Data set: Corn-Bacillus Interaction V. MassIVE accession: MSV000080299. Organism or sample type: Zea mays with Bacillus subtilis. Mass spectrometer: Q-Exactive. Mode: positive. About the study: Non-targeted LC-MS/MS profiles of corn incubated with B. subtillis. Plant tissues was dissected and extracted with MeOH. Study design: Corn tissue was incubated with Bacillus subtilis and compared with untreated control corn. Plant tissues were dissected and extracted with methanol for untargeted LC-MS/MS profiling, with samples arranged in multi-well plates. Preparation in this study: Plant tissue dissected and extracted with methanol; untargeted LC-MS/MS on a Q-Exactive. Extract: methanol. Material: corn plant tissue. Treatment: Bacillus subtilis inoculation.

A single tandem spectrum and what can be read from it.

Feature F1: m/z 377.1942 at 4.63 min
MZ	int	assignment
81.0709	6
105.0699	13	C8H9+
109.1022	5	C8H13+
135.0419	8	C6H8NaO2+
219.0993	100	C11H16NaO3+ (loss of C8H14O3)
291.1566	20	C15H24NaO4+ (loss of C4H6O2)
292.1649	5
331.1873	8	C18H28NaO4+ (loss of CH2O2)
346.1995	28
377.1933	95	C19H30NaO6+ precursor
ID: Ion formula C19H30NaO6+; adduct and structure open. This ion alone may not settle the call. Confidence 0.92.
